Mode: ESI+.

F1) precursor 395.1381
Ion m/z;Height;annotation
395.139;867;C17H23N4O5S+ precursor
329.165;67;
326.669;58;
305.109;99;
279.092;166;C14H17NO3S+•
273.059;81;
272.058;101;C11H14NO5S+ (C6H9N3 lost)
224.087;153;C12H16O2S+•
215.126;65;
213.115;156;C14H15NO+•
210.112;141;C11H16NO3+ (C6H7N3O2S lost)
209.104;68;
208.097;103;C11H14NO3+ (C6H9N3O2S lost)
205.045;87;
204.043;1000;C6H10N3O3S+ (C11H13NO2 lost)
186.033;310;
174.091;91;C11H12NO+
157.013;114;C6H5O5+
156.013;659;
148.076;78;C9H10NO+
146.095;71;
130.064;78;C9H8N+
124.086;474;
122.073;73;
120.082;60;
117.049;101;
108.045;290;C6H6NO+
99.044;258;C5H7O2+
ID: Likely formula C17H22N4O5S ([M+H]+, ion C17H23N4O5S+). Likely class: Benzene and substituted derivatives. Observed at 162 s.
Structure candidates for C17H22N4O5S [M+H]+, most likely first: Cc1cc(C)nc(NS(=O)(=O)c2ccc(NC3CC(O)C(CO)O3)cc2)n1 (in silico) 17% | not listed 83%

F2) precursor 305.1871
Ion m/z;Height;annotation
285.124;21;
243.114;21;
204.102;22;
197.117;23;
193.110;49;
192.102;255;C11H14NO2+ (C6H11NO lost)
177.076;20;
169.057;27;
166.080;20;
165.107;21;
164.107;27;
154.085;20;
147.103;103;
146.097;1000;C10H12N+ (C7H13NO3 lost)
131.050;30;
129.072;42;
120.079;96;
118.064;44;
117.067;25;
106.067;21;
104.049;39;
103.054;22;
ID: Likely formula C17H24N2O3 ([M+H]+, ion C17H25N2O3+). Likely class: Carboxylic acids and derivatives. Observed at 212 s.
Structure candidates for C17H24N2O3 [M+H]+, most likely first: CC(NC(Cc1ccccc1)C(=O)O)C(=O)NC1CCCC1 (in silico) 18% | not listed 82%

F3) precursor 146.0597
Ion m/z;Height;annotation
130.067;21;
119.067;78;
118.065;805;C8H8N+ (CO lost)
117.057;979;C8H7N+•
116.051;25;
104.053;21;
92.059;135;
91.054;1000;C7H7+ (C2HNO lost)
90.045;35;
89.036;39;
ID: Composition C9H8NO+; not identified further. Observed at 187 s.

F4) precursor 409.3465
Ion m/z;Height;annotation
393.351;287;
257.224;362;
243.207;256;
229.193;237;
219.175;293;C15H23O+ (C14H22 lost)
217.195;573;C16H25+ (C13H20O lost)
215.177;416;
203.179;752;C15H23+
201.164;514;C15H21+
191.180;567;C14H23+
189.163;670;C14H21+
187.147;392;C14H19+
177.161;521;
175.148;1000;C13H19+
173.135;274;
163.147;482;C12H19+
161.132;828;C12H17+
159.116;354;C12H15+
149.133;462;C11H17+
147.117;521;
145.101;241;C11H13+
135.117;503;C10H15+
133.103;674;
121.100;448;C9H13+
119.087;458;
109.101;483;C8H13+
107.085;428;C8H11+
95.085;250;C7H11+
ID: Composition C29H45O+; not identified further. Observed at 492 s.

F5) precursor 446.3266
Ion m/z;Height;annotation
444.334;20;
183.087;66;
182.081;355;C9H12NO3+
166.057;99;
165.055;640;C9H9O3+
153.042;29;
148.046;30;
147.045;148;
137.078;93;
136.075;1000;C8H10NO+
123.043;199;C7H7O2+
119.050;101;C8H7O+
95.085;28;
91.051;47;
ID: Composition C27H44NO4+; not identified further. Likely class: Carboxylic acids and derivatives. Observed at 457 s.

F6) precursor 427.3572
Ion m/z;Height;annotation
410.347;159;
409.346;548;C29H45O+ (H2O lost)
269.224;160;
241.196;165;
229.194;195;C17H25+ (C12H22O2 lost)
215.179;676;C16H23+
203.180;385;C15H23+
202.168;177;
201.163;1000;C15H21+
190.168;130;
189.163;699;C14H21+
187.148;371;C14H19+
177.165;266;
175.148;634;C13H19+
173.132;241;C13H17+
163.148;201;C12H19+
161.132;447;C12H17+
159.118;413;
149.132;264;C11H17+
147.117;344;C11H15+
145.101;177;C11H13+
135.117;265;C10H15+
133.101;378;C10H13+
121.100;274;C9H13+
119.085;331;C9H11+
107.085;187;C8H11+
97.066;137;
95.084;131;
ID: Composition C29H47O2+; not identified further. Observed at 490 s.

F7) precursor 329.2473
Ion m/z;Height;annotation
329.247;679;C22H33O2+ precursor
215.180;305;C16H23+ (C6H10O2 lost)
201.163;302;C15H21+ (C7H12O2 lost)
199.147;318;
185.133;292;C14H17+ (C8H16O2 lost)
175.148;368;C13H19+ (C9H14O2 lost)
173.132;498;C13H17+ (C9H16O2 lost)
171.116;464;C13H15+ (C9H18O2 lost)
169.102;521;C13H13+ (C9H20O2 lost)
161.132;531;C12H17+ (C10H16O2 lost)
159.115;776;C12H15+ (C10H18O2 lost)
157.101;504;C12H13+ (C10H20O2 lost)
155.084;274;
147.116;816;C11H15+ (C11H18O2 lost)
145.101;802;C11H13+ (C11H20O2 lost)
143.085;580;C11H11+ (C11H22O2 lost)
135.116;447;C10H15+ (C12H18O2 lost)
133.100;647;C10H13+ (C12H20O2 lost)
131.086;1000;C10H11+ (C12H22O2 lost)
129.070;266;C10H9+
121.101;424;C9H13+
119.085;933;C9H11+
117.070;546;C9H9+
107.085;442;C8H11+
105.070;627;C8H9+
95.084;349;C7H11+
93.069;288;C7H9+
91.055;643;C7H7+
ID: Composition C22H33O2+; not identified further. Observed at 467 s.

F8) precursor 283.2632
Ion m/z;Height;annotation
265.242;100;
205.197;150;
195.174;114;C13H23O+ (C5H12O lost)
191.178;345;
181.163;111;
177.161;239;
167.141;121;
163.148;223;
153.129;159;
149.131;451;
139.110;235;
137.131;271;
136.117;115;
135.116;780;C10H15+ (C8H20O2 lost)
125.096;145;C8H13O+ (C10H22O lost)
123.118;272;
121.099;733;
111.115;281;
111.081;432;C7H11O+ (C11H24O lost)
109.099;409;
108.088;211;
107.086;901;C8H11+ (C10H24O2 lost)
97.103;330;
97.066;489;C6H9O+ (C12H26O lost)
95.085;729;C7H11+ (C11H24O2 lost)
93.070;1000;C7H9+ (C11H26O2 lost)
91.054;277;C7H7+ (C11H28O2 lost)
79.054;177;C6H7+
ID: Composition C18H35O2+; not identified further. Another ion of the same compound would help confirm this. Observed at 423 s.

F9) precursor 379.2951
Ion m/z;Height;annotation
362.287;177;
361.284;669;C22H37N2O2+ (H2O lost)
345.258;279;
344.258;1000;C22H34NO2+ (H2O + NH3 lost)
273.185;427;
255.173;200;
245.189;576;C17H25O+ (C5H14N2O2 lost)
227.180;248;
217.122;151;
206.116;164;C12H16NO2+ (C10H23NO lost)
203.107;221;C13H15O2+ (C9H24N2O lost)
199.111;155;C14H15O+ (C8H24N2O2 lost)
189.127;173;C13H17O+ (C9H22N2O2 lost)
189.090;194;C12H13O2+ (C10H26N2O lost)
185.095;224;C13H13O+ (C9H26N2O2 lost)
175.112;358;C12H15O+
175.075;460;C11H11O2+
171.116;229;C13H15+
165.090;178;C10H13O2+
163.075;348;C10H11O2+
161.096;284;C11H13O+
157.101;197;C12H13+
151.075;316;C9H11O2+
147.080;471;C10H11O+
143.086;167;C11H11+
135.081;187;C9H11O+
133.064;194;C9H9O+
129.069;177;C10H9+
ID: Best ion formula, uncertain: C22H39N2O3+. Observed at 289 s.

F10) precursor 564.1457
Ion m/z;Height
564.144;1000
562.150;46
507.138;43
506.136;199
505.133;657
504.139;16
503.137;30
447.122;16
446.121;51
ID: Not annotated. Observed at 297 s.

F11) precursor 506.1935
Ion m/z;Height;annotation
478.194;197;
461.169;105;C26H25N2O6+ (CH3NO lost)
433.180;127;
432.190;137;C25H26N3O4+ (C2H2O3 lost)
419.141;93;
415.169;99;
388.168;72;
343.122;76;C25H15N2+ (C2H13NO7 lost)
337.117;74;C19H17N2O4+ (C8H11NO3 lost)
317.133;97;
316.137;163;
315.134;991;
298.107;339;C17H16NO4+
287.103;72;
286.108;99;
270.124;176;C17H18O3+•
269.127;1000;C16H17N2O2+
254.115;328;C13H18O5+•
252.100;123;C16H14NO2+
238.087;69;
227.102;68;C10H15N2O4+
225.086;96;C10H13N2O4+
211.076;112;C14H11O2+
176.064;71;
146.061;96;
136.076;486;C8H10NO+
134.060;131;C8H8NO+
119.074;364;
ID: Likely formula C27H27N3O7 ([M+H]+, ion C27H28N3O7+). Likely class: Carboxylic acids and derivatives. Observed at 162 s.
Structure candidates for C27H27N3O7 [M+H]+, most likely first: NC1Cc2ccc(O)c(c2)Oc2ccc(cc2)CC(C(=O)O)NC(=O)C(Cc2ccc(O)cc2)NC1=O (in silico) 14% | NC1Cc2ccc(cc2)Oc2cc(ccc2O)CC(C(=O)O)N=C(O)C(Cc2ccc(O)cc2)N=C1O (in silico) 3% | not listed 83%

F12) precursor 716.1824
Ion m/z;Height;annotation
716.180;957;C36H24F2N9O6+ precursor
713.284;33;
699.175;93;
698.168;234;C36H22F2N9O5+ (H2O lost)
682.165;39;
667.983;33;
657.158;70;
656.166;36;
627.729;40;
622.028;65;
597.145;33;
592.271;35;
554.128;75;C30H14F2N9O+ (C6H10O5 lost)
538.124;55;
537.119;260;
536.118;1000;
518.111;49;
490.119;35;
474.255;34;
464.100;67;
392.073;115;
375.067;91;
374.067;339;
348.088;54;
338.702;32;
303.128;35;
201.129;33;
199.179;34;
ID: C36H24F2N9O6+ fits the precursor and fragments; [M+H]+ of C36H23F2N9O6. Structure not assigned. Observed at 214 s.

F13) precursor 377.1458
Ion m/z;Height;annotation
377.146;205;C17H21N4O6+ precursor
359.137;32;
244.091;108;
243.088;1000;C12H11N4O2+ (piece *n1c2nc(=O)nc(O)c-2nc2cc(C)c(C)cc21)
216.077;152;
200.081;58;C11H10N3O+ (C6H11NO5 lost)
198.068;54;
173.091;20;
172.087;202;C10H10N3+
ID: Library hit: Riboflavin; C17H20N4O6; [M+H]+; Cc1cc2nc3c(O)nc(=O)nc-3n(CC(O)C(O)C(O)CO)c2cc1C. Compound class: Organoheterocyclic compounds / Pteridines and derivatives. Observed at 167 s.

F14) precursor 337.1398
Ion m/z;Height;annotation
302.101;133;C16H16NO5+ (H2O + NH3 lost)
273.120;60;
246.113;69;C14H16NO3+ (C2H5NO3 lost)
229.097;263;C13H13N2O2+ (C3H8O4 lost)
228.095;86;
221.094;53;
212.071;60;C13H10NO2+ (C3H11NO4 lost)
210.091;70;C14H12NO+ (C2H9NO5 lost)
205.094;76;
196.075;85;C13H10NO+ (C3H11NO5 lost)
189.071;130;
188.070;917;C11H10NO2+ (C5H11NO4 lost)
185.110;56;
184.082;77;C5H14NO6+ (C11H7N lost)
183.092;202;C12H11N2+ (C4H10O6 lost)
182.094;71;
170.061;94;
168.082;201;
157.083;52;
156.080;137;C11H10N+ (C5H11NO6 lost)
154.049;65;C7H8NO3+ (C9H13NO3 lost)
147.065;117;
146.060;1000;C9H8NO+ (C7H13NO5 lost)
144.080;376;C10H10N+ (C6H11NO6 lost)
142.050;191;C6H8NO3+ (C10H13NO3 lost)
132.081;240;C9H10N+
130.064;143;C9H8N+
118.066;91;C8H8N+
ID: Likely formula C16H20N2O6 ([M+H]+, ion C16H21N2O6+). Observed at 52 s.
Structure candidates for C16H20N2O6 [M+H]+, most likely first: NC(Cc1cn(C2OCC(O)C(O)C2O)c2ccccc12)C(=O)O 11% | NC(Cc1cn(C2OC(CO)C(O)C2O)c2ccccc12)C(=O)O (in silico) 9% | O=C(O)C1Cc2c([nH]c3ccccc23)C(C(O)C(O)C(O)CO)N1 8% | NC(Cc1c(C2OCC(O)C(O)C2O)[nH]c2ccccc12)C(=O)O 7% | not listed 65%

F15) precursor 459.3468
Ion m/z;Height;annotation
441.334;155;C29H45O3+ (H2O lost)
423.320;147;
247.170;308;
233.152;320;
219.175;144;C15H23O+
205.193;132;
205.160;143;
203.182;277;
202.166;158;
201.165;615;
199.148;203;C15H19+
191.179;189;C14H23+
189.163;425;C14H21+
187.148;419;C14H19+
185.130;147;
177.164;1000;C13H21+
175.147;192;C13H19+
173.133;308;C13H17+
161.131;316;C12H17+
159.116;334;C12H15+
149.133;365;C11H17+
147.117;354;C11H15+
145.103;227;
135.116;131;C10H15+
123.116;167;C9H15+
121.100;377;C9H13+
119.085;122;C9H11+
105.069;210;C8H9+
ID: Likely formula C29H46O4 ([M+H]+, ion C29H47O4+). Likely class: Prenol lipids. Observed at 409 s.

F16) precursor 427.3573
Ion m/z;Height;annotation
410.350;269;
409.346;558;C29H45O+ (H2O lost)
219.175;400;C15H23O+
215.179;414;C16H23+
203.179;602;C15H23+
202.168;216;
201.163;1000;C15H21+
191.179;608;C14H23+
189.164;857;C14H21+
187.147;554;C14H19+
185.132;227;C14H17+
177.164;950;
175.147;757;C13H19+
173.135;335;
163.148;342;C12H19+
161.131;765;C12H17+
159.117;461;C12H15+
149.133;487;C11H17+
147.117;659;C11H15+
145.102;260;
135.117;760;C10H15+
133.101;685;C10H13+
123.118;312;
121.101;671;C9H13+
119.086;458;C9H11+
109.101;449;C8H13+
107.086;531;C8H11+
95.086;334;C7H11+
ID: Composition C29H47O2+; not identified further. Observed at 437 s.

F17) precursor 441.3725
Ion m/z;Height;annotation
423.361;487;C30H47O+ (H2O lost)
247.207;317;
229.194;938;C17H25+
217.195;321;C16H25+
215.178;706;C16H23+
203.179;1000;C15H23+
201.163;629;C15H21+
189.164;647;C14H21+
187.148;339;C14H19+
177.163;653;C13H21+
175.148;870;C13H19+
173.132;599;C13H17+
163.147;838;C12H19+
161.132;854;C12H17+
159.116;492;C12H15+
149.132;548;C11H17+
147.117;517;C11H15+
145.100;275;C11H13+
135.117;707;C10H15+
133.100;671;C10H13+
123.116;344;C9H15+
121.101;596;C9H13+
119.085;502;C9H11+
111.081;282;C7H11O+
109.100;503;C8H13+
107.085;595;C8H11+
105.069;292;C8H9+
95.085;629;C7H11+
ID: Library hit: Soyaspongenol C; C30H48O2; [M+H]+; CC1(C)C=CC2(C)CCC3(C)C(=CCC4C5(C)CCC(O)C(C)(CO)C5CCC43C)C2C1. Belongs to Prenol lipids. Observed at 441 s.

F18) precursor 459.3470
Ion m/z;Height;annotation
423.323;165;C29H43O2+ (2 H2O lost)
247.169;559;C16H23O2+
233.154;724;
229.194;122;C17H25+
221.153;120;C14H21O2+
205.158;160;C14H21O+
203.179;247;C15H23+
202.167;210;
201.164;794;C15H21+
189.163;319;C14H21+
188.152;156;
187.148;1000;C14H19+
185.132;128;C14H17+
177.164;758;C13H21+
175.147;403;C13H19+
173.132;398;C13H17+
163.146;134;
161.132;233;C12H17+
159.117;228;C12H15+
149.133;189;C11H17+
147.117;213;C11H15+
145.101;391;C11H13+
135.116;150;C10H15+
133.099;140;
121.101;172;C9H13+
119.086;255;C9H11+
107.086;152;C8H11+
95.084;122;
ID: Likely formula C29H46O4 ([M+H]+, ion C29H47O4+). Likely class: Prenol lipids. Observed at 399 s.

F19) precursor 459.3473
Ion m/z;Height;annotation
441.344;225;
423.324;295;C29H43O2+ (2 H2O lost)
395.330;543;C28H43O+ (CH2O2 + H2O lost)
251.166;224;
234.156;208;
233.154;613;C15H21O2+
219.173;177;C15H23O+
219.138;171;C14H19O2+
205.157;189;
203.181;268;
201.164;431;C15H21+
189.163;667;C14H21+
187.148;1000;C14H19+
182.081;173;
177.164;562;
175.147;322;
173.131;368;
165.054;375;C9H9O3+
161.131;292;C12H17+
159.116;494;C12H15+
149.134;322;
147.117;400;C11H15+
145.101;315;C11H13+
123.116;182;C9H15+
121.100;170;C9H13+
109.101;413;C8H13+
107.085;285;C8H11+
95.085;198;C7H11+
ID: Likely formula C29H46O4 ([M+H]+, ion C29H47O4+). Likely class: Prenol lipids. Observed at 377 s.

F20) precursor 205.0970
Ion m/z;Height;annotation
188.071;110;C11H10NO2+ (NH3 lost)
171.063;30;
170.060;233;C11H8NO+ (H2O + NH3 lost)
160.076;32;
159.092;96;C10H11N2+ tryptophan immonium
147.064;106;
146.060;729;C9H8NO+ (C2H5NO lost)
145.082;44;
144.080;446;C10H10N+ (CH3NO2 lost)
143.072;597;C10H9N+•
142.065;304;C10H8N+ (CH5NO2 lost)
133.084;32;
132.080;255;C9H10N+ (piece *Cc1c[nH]c2ccccc12)
131.070;38;
130.064;241;C9H8N+ indolylmethyl (quinolinium)
119.068;97;
118.065;1000;C8H8N+ (piece *c1c[nH]c2ccccc12)
117.058;208;C8H7N+•
116.057;40;
115.054;296;C9H7+ (C2H6N2O2 lost)
103.054;29;
91.054;100;C7H7+ (C4H6N2O2 lost)
ID: Tryptophan, C11H12N2O2, [M+H]+, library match (level 2). SMILES NC(Cc1c[nH]c2ccccc12)C(=O)O. Class: Organoheterocyclic compounds > Indoles and derivatives. Observed at 47 s.

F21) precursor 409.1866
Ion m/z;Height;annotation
205.098;70;
189.074;120;
188.070;1000;C11H10NO2+
170.060;25;
159.091;48;C10H11N2+
147.063;21;
146.060;259;C9H8NO+
144.081;69;C10H10N+
132.080;30;
118.065;20;
ID: Composition C22H25N4O4+; not identified further. Likely class: Indoles and derivatives. Observed at 49 s.
Structure candidates for C11H12N2O2 [2M+H]+, most likely first: Tryptophan, NC(Cc1c[nH]c2ccccc12)C(=O)O 30% | not listed 70%

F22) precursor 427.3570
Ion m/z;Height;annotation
409.344;418;
229.195;205;C17H25+ (C12H22O2 lost)
215.180;656;C16H23+
213.163;149;C16H21+
203.179;417;C15H23+
202.169;193;
201.163;1000;C15H21+
199.147;208;C15H19+
189.163;604;C14H21+
187.148;365;C14H19+
177.163;340;C13H21+
175.148;542;C13H19+
173.134;233;
163.147;207;C12H19+
161.131;438;C12H17+
159.116;349;C12H15+
149.133;181;C11H17+
147.117;306;C11H15+
145.101;230;C11H13+
135.117;208;C10H15+
133.101;432;C10H13+
131.085;139;C10H11+
123.116;143;C9H15+
121.102;395;C9H13+
119.085;333;C9H11+
109.101;164;C8H13+
107.086;178;
95.085;138;C7H11+
ID: Composition C29H47O2+; not identified further. Observed at 491 s.

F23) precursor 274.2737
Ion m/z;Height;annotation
274.273;1000;C16H36NO2+ precursor
257.269;65;
256.263;300;C16H34NO+ (H2O lost)
239.181;26;
231.248;29;
230.116;18;
230.039;24;
213.243;27;
212.243;42;
204.964;22;
203.098;19;
199.148;17;
177.070;19;
172.975;19;
172.948;21;
172.111;24;
169.931;19;
159.089;18;
158.031;23;
152.148;20;
146.992;20;
145.099;23;
132.094;18;
117.066;21;
106.085;78;C4H12NO2+ (C12H24 lost)
103.093;24;
102.093;41;
88.077;112;
ID: Composition C16H36NO2+; not identified further. Observed at 313 s.
Structure candidates, most likely first: Palmitic acid, CCCCCCCCCCCCCCCC(=O)O as [M+NH4]+ 30% | Lauryldiethanolamine, CCCCCCCCCCCCN(CCO)CCO as [M+H]+ 14% | Methyl pentadecanoate, CCCCCCCCCCCCCCC(=O)OC as [M+NH4]+ 5% | not listed 51%

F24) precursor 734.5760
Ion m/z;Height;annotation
716.544;24;
622.028;46;
573.526;94;
572.529;233;
556.519;86;
555.520;321;
554.513;1000;C34H68NO4+ (C6H12O6 lost)
537.511;62;
536.504;248;C34H66NO3+ (C6H14O7 lost)
519.492;32;
518.497;36;
353.338;24;
344.286;51;
318.297;63;
314.267;69;
301.295;67;
300.291;260;
284.829;22;
284.296;37;
283.280;86;
282.279;633;C18H36NO+
272.258;91;C16H34NO2+
266.269;38;
265.253;104;C18H33O+
264.270;183;
252.268;49;C17H34N+
221.155;25;
184.074;67;
ID: Likely formula C40H79NO10 ([M+H]+, ion C40H80NO10+). Likely class: Sphingolipids. Observed at 550 s.

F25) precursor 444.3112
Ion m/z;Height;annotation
203.179;20;
183.084;29;
182.081;469;C9H12NO3+
166.057;46;
165.054;650;C9H9O3+
147.043;122;
137.079;84;
136.075;1000;C8H10NO+
123.044;168;C7H7O2+
119.049;71;C8H7O+
109.101;33;C8H13+
95.085;26;C7H11+
91.054;28;C7H7+
ID: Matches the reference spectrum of FA 18:2 amide of tyrosine: C27H41NO4, ion [M+H]+. The chain is known only by its carbons and double bonds. Belongs to N-acyl amide. Observed at 433 s.

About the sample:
Organism or sample type: Mus musculus
Instrument: impact
Study design: Mouse caecum tissue extracts were profiled by untargeted LC-MS/MS to study metabolites linked to intestinal FXR agonism and colon cancer. Runs include healthy caecum samples, colorectal cancer samples, solvent blanks, wash runs and standard mixes.
Sample metadata: method: C18 RP-UHPLC, Bruker Maxis Impact, positive ESI; health: healthy; material: caecum tissue; extract: methanol-water (1:1)
Study: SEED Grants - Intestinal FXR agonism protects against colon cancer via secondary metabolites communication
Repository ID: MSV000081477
